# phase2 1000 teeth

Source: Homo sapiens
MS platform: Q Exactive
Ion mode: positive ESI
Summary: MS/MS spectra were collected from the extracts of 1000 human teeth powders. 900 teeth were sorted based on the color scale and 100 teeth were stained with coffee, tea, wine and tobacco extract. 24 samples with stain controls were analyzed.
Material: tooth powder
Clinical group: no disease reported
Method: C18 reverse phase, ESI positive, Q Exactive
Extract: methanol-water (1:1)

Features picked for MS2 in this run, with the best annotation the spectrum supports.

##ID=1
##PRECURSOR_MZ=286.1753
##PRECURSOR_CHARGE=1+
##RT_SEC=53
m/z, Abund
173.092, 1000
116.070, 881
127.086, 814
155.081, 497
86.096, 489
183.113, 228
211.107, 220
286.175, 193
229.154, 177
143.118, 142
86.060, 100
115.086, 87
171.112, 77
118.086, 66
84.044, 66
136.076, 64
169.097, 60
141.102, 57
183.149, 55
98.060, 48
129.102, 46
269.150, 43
Likely formula C13H23N3O4 ([M+H]+, ion C13H24N3O4+).
Structure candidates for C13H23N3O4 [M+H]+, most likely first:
  CC(C)CC(N)C(=O)NCC(=O)N1CCCC1C(=O)O: 21%
  Gly-Leu-Pro, CC(C)CC(NC(=O)CN)C(=O)N1CCCC1C(=O)O: 12%
  Ile-Gly-Pro, CCC(C)C(N)C(=O)NCC(=O)N1CCCC1C(=O)O: 5%
  none of these: 62%
Peaks:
  84.044 C4H6NO+
  86.060 C4H8NO+
  86.096 C5H12N+
  98.060 C5H8NO+
  115.086 C5H11N2O+
  116.070 C5H10NO2+
  118.086 C5H12NO2+
  127.086 C6H11N2O+
  129.102 C6H13N2O+
  136.076 C8H10NO+
  141.102 C7H13N2O+
  143.118 C7H15N2O+
  155.081 C7H11N2O2+
  169.097 C8H13N2O2+
  171.112 C8H15N2O2+
  173.092 C7H13N2O3+
  183.113 C9H15N2O2+
  183.149 C10H19N2O+
  211.107 C10H15N2O3+ (loss of C3H9NO)
  229.154 C11H21N2O3+ (loss of C2H3NO)
  269.150 C13H21N2O4+ (loss of NH3)
  286.175 C13H24N3O4+ precursor

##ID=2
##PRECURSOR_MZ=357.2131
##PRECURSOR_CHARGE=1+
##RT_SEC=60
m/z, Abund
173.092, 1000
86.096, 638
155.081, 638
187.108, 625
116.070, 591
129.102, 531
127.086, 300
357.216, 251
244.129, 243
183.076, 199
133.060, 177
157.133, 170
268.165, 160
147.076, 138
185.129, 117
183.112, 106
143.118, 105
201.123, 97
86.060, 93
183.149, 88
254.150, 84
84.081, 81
Likely formula C16H28N4O5 ([M+H]+, ion C16H29N4O5+).
Structure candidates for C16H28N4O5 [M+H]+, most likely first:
  Gln-Pro-Ile, CCC(C)C(NC(=O)C1CCCN1C(=O)C(N)CCC(N)=O)C(=O)O: 10%
  none of these: 90%
Peaks:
  84.081 C5H10N+
  86.060 C4H8NO+
  86.096 C5H12N+
  116.070 C5H10NO2+
  127.086 C6H11N2O+
  129.102 C6H13N2O+
  133.060 C4H9N2O3+
  143.118 C7H15N2O+
  147.076 C5H11N2O3+
  155.081 C7H11N2O2+
  157.133 C8H17N2O+
  173.092 C7H13N2O3+
  183.076 C8H11N2O3+
  183.112 C9H15N2O2+
  183.149 C10H19N2O+
  185.129 C9H17N2O2+
  187.108 C8H15N2O3+
  201.123 C9H17N2O3+
  244.129 C10H18N3O4+
  254.150 C12H20N3O3+
  268.165 C13H22N3O3+ (loss of C3H7NO2)
  357.216 C16H29N4O5+ precursor

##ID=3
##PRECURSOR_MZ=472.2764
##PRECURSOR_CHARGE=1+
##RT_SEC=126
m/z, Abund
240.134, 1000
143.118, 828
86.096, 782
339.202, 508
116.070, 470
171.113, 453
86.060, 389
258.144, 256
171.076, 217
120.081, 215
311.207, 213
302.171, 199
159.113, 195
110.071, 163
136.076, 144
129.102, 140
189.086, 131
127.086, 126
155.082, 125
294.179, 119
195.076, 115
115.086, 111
Likely formula C21H37N5O7 ([M+H]+, ion C21H38N5O7+).
Peaks:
  86.060 C4H8NO+
  86.096 C5H12N+
  110.071 C5H8N3+
  115.086 C5H11N2O+
  116.070 C5H10NO2+
  120.081 C8H10N+
  127.086 C6H11N2O+
  129.102 C6H13N2O+
  136.076 C8H10NO+
  143.118 C7H15N2O+
  155.082 C7H11N2O2+
  159.113 C7H15N2O2+
  171.076 C7H11N2O3+
  171.113 C8H15N2O2+
  189.086 C7H13N2O4+
  195.076 C9H11N2O3+
  240.134 C11H18N3O3+
  258.144 C11H20N3O4+
  294.179 C15H24N3O3+
  302.171 C13H24N3O5+
  339.202 C16H27N4O4+

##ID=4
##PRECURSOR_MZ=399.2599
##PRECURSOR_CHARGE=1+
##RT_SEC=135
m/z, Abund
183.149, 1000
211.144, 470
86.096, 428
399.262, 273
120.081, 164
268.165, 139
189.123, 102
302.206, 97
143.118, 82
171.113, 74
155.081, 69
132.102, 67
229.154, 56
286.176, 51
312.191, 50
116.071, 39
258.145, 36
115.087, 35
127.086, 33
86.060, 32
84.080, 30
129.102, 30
Likely formula C19H34N4O5 ([M+H]+, ion C19H35N4O5+). Class: Polypeptides.
Peaks:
  86.096 C5H12N+
  120.081 C8H10N+
  132.102 C6H14NO2+
  143.118 C7H15N2O+
  155.081 C7H11N2O2+
  171.113 C8H15N2O2+
  183.149 C10H19N2O+
  189.123 C8H17N2O3+
  211.144 C11H19N2O2+
  229.154 C11H21N2O3+
  268.165 C13H22N3O3+
  286.176 C13H24N3O4+
  302.206 C14H28N3O4+ (loss of C5H7NO)
  312.191 C15H26N3O4+ (loss of C4H9NO)
  399.262 C19H35N4O5+ precursor

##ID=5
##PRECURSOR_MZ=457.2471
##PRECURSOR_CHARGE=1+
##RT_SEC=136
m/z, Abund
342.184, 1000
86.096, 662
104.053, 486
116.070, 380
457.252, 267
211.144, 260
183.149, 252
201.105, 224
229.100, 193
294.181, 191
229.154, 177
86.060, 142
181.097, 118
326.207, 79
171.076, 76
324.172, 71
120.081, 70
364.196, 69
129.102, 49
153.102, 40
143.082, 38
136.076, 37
Likely formula C21H36N4O5S ([M+H]+, ion C21H37N4O5S+). Class: Polypeptides.
Structure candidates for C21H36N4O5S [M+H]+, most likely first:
  CSCCC(N)C(=O)N1CCCC1C(=O)NC(CC(C)C)C(=O)N1CCCC1C(=O)O (in silico): 9%
  CCC(C)C(NC(=O)C1CCCN1C(=O)C(N)CCSC)C(=O)N1CCCC1C(=O)O (in silico): 5%
  none of these: 86%
Peaks:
  86.060 C4H8NO+
  86.096 C5H12N+
  104.053 C4H10NS+
  116.070 C5H10NO2+
  120.081 C8H10N+
  129.102 C6H13N2O+
  153.102 C8H13N2O+
  171.076 C7H11N2O3+
  181.097 C9H13N2O2+
  183.149 C10H19N2O+
  201.105 C9H17N2OS+
  211.144 C11H19N2O2+
  229.154 C11H21N2O3+
  294.181 C15H24N3O3+
  324.172 C16H26N3O2S+
  326.207 C16H28N3O4+
  342.184 C16H28N3O3S+
  457.252 C21H37N4O5S+ precursor

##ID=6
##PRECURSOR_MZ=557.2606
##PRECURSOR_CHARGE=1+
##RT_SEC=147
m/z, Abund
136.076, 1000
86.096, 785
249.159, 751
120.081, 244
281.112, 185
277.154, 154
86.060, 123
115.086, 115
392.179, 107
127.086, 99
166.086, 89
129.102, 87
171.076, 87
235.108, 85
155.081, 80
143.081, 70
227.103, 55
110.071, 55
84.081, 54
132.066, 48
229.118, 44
Likely formula C28H36N4O8 ([M+H]+, ion C28H37N4O8+). Class: Polypeptides.
Structure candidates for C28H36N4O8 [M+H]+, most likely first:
  CC(C)CC(NC(=O)C(N)Cc1ccc(O)cc1)C(=O)NC(CC(=O)O)C(=O)NC(Cc1ccccc1)C(=O)O (in silico): 13%
  CCC(C)C(NC(=O)C(N)Cc1ccc(O)cc1)C(=O)NC(CC(=O)O)C(=O)NC(Cc1ccccc1)C(=O)O (in silico): 3%
  none of these: 84%
Peaks:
  84.081 C5H10N+
  86.060 C4H8NO+
  86.096 C5H12N+
  110.071 C5H8N3+
  115.086 C5H11N2O+
  120.081 C8H10N+
  127.086 C6H11N2O+
  129.102 C6H13N2O+
  132.066 C5H10NO3+
  136.076 C8H10NO+
  143.081 C6H11N2O2+
  155.081 C7H11N2O2+
  166.086 C9H12NO2+
  171.076 C7H11N2O3+
  227.103 C10H15N2O4+
  229.118 C10H17N2O4+
  235.108 C12H15N2O3+
  249.159 C14H21N2O2+
  277.154 C15H21N2O3+
  281.112 C13H17N2O5+
  392.179 C19H26N3O6+

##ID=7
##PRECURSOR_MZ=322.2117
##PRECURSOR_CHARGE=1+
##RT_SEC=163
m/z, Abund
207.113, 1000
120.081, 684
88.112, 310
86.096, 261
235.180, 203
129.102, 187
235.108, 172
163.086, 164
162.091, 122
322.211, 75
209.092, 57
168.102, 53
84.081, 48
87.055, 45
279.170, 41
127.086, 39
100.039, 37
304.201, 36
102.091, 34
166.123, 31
Likely formula C17H27N3O3 ([M+H]+, ion C17H28N3O3+).
Structure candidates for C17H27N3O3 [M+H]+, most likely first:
  CCC(C)CNC(=O)C(Cc1ccccc1)NC(=O)C(N)CO (in silico): 12%
  CC(C)CCNC(=O)C(Cc1ccccc1)NC(=O)C(N)CO (in silico): 10%
  none of these: 78%
Peaks:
  84.081 C5H10N+
  86.096 C5H12N+
  87.055 C3H7N2O+
  88.112 C5H14N+
  120.081 C8H10N+
  129.102 C6H13N2O+
  162.091 C10H12NO+
  163.086 C9H11N2O+
  168.102 C9H14NO2+
  207.113 C11H15N2O2+
  209.092 C10H13N2O3+
  235.108 C12H15N2O3+ (loss of C5H13N)
  235.180 C14H23N2O+ (loss of C3H5NO2)
  279.170 C15H23N2O3+ (loss of C2H5N)
  322.211 C17H28N3O3+ precursor

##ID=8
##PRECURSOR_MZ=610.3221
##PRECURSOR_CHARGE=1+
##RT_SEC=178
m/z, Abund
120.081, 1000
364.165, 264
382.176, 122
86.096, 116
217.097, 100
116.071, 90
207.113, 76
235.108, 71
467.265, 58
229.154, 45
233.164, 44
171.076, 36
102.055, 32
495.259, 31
Likely formula C32H43N5O7 ([M+H]+, ion C32H44N5O7+).
Structure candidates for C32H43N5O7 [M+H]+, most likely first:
  CC(C)CC(NC(=O)C(Cc1ccccc1)NC(=O)C(CO)NC(=O)C(N)Cc1ccccc1)C(=O)N1CCCC1C(=O)O (in silico): 14%
  CCC(C)C(NC(=O)C(Cc1ccccc1)NC(=O)C(CO)NC(=O)C(N)Cc1ccccc1)C(=O)N1CCCC1C(=O)O (in silico): 10%
  none of these: 76%
Peaks:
  86.096 C5H12N+
  116.071 C5H10NO2+
  120.081 C8H10N+
  207.113 C11H15N2O2+
  217.097 C12H13N2O2+
  229.154 C11H21N2O3+
  233.164 C14H21N2O+
  235.108 C12H15N2O3+
  364.165 C21H22N3O3+
  382.176 C21H24N3O4+
  467.265 C26H35N4O4+

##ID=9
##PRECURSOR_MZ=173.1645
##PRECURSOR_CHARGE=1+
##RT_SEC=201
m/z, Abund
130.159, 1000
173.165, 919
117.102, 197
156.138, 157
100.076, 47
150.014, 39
Likely formula C9H20N2O ([M+H]+, ion C9H21N2O+).
Structure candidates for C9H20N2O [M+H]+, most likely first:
  1,1-dibutylurea, CCCCN(CCCC)C(N)=O: 46%
  none of these: 54%
Peaks:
  100.076 C5H10NO+ (loss of C4H11N)
  117.102 C5H13N2O+ (loss of C4H8)
  130.159 C8H20N+ (loss of HNCO)
  156.138 C9H18NO+ (loss of NH3)
  173.165 C9H21N2O+ precursor

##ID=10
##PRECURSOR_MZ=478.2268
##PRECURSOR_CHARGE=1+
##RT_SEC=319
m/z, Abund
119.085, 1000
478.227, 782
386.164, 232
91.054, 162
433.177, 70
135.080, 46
Formula only (level 4): ion C21H36NO11+; adduct uncertain.
Peaks:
  91.054 C7H7+
  119.085 C9H11+
  135.080 C9H11O+
  386.164 C14H28NO11+ (loss of C7H8)
  478.227 C21H36NO11+ precursor

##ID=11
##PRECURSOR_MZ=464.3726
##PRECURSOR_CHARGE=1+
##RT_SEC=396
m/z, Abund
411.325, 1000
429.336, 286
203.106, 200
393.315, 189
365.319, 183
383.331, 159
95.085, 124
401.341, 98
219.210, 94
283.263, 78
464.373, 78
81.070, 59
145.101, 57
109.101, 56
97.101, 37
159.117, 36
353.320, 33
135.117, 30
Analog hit: cholestan-6-oxo-3,5-diol (LMST01010126) | CC(C)CCCC(C)C1CCC2C3CC(=O)C4(O)CC(O)CCC4(C)C3CCC12C | [M+NH4]+ | delta +27.9949 | +CO. 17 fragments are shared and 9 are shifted. Likely C28H46O4, observed as [M+NH4]+. The formula is firmer than the structure.
Peaks:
  81.070 C6H9+
  95.085 C7H11+
  97.101 C7H13+
  109.101 C8H13+
  135.117 C10H15+
  145.101 C11H13+
  159.117 C12H15+
  203.106 C13H15O2+
  365.319 C27H41+ (loss of CH9NO4)
  383.331 C27H43O+ (loss of CH7NO3)
  393.315 C28H41O+ (loss of H9NO3)
  401.341 C27H45O2+ (loss of CH5NO2)
  411.325 C28H43O2+ (loss of 2 H2O + NH3)
  429.336 C28H45O3+ (loss of H2O + NH3)
  464.373 C28H50NO4+ precursor

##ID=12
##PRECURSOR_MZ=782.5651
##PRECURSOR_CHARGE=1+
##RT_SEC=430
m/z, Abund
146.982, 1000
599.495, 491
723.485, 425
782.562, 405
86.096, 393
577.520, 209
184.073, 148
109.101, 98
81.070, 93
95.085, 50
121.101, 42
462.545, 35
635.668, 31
[M+Na]+ of PC 34:1, C42H82NO8P.
Peaks:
  81.070 C6H9+
  86.096 C5H12N+
  95.085 C7H11+
  109.101 C8H13+
  121.101 C9H13+
  146.982 C2H5NaO4P+
  577.520 C37H69O4+
  782.562 C42H82NNaO8P+ precursor

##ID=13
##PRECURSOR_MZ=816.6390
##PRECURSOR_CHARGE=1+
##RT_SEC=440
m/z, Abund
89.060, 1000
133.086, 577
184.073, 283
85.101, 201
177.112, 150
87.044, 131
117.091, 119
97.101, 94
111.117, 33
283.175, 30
Likely formula C42H86O13 ([M+NH4]+, ion C42H90NO13+).
Structure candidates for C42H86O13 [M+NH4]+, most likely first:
  CCCCCCCCCCCCCCCCCCOCCOCCOCCOCCOCCOCCOCCOCCOCCOCCOCCOCCO: 30%
  none of these: 70%
Peaks:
  85.101 C6H13+
  87.044 C4H7O2+
  89.060 C4H9O2+
  97.101 C7H13+
  117.091 C6H13O2+
  133.086 C6H13O3+
  177.112 C8H17O4+
  184.073 C9H12O4+•

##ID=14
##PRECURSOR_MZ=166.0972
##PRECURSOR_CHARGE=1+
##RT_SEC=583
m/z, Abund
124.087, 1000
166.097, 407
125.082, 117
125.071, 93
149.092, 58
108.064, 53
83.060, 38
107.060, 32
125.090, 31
Likely formula C8H11N3O ([M+H]+, ion C8H12N3O+).
Structure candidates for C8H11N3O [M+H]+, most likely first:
  N-(4,6-dimethylpyrimidin-2-yl)acetamide, CC(=O)Nc1nc(C)cc(C)n1: 5%
  N-(2,5-dimethylpyrimidin-4-yl)acetamide, CC(=O)Nc1nc(C)ncc1C (in silico): 5%
  none of these: 90%
Peaks:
  124.087 C6H10N3+ (loss of C2H2O)
  125.071 C6H9N2O+ (loss of C2H3N)
  166.097 C8H12N3O+ precursor
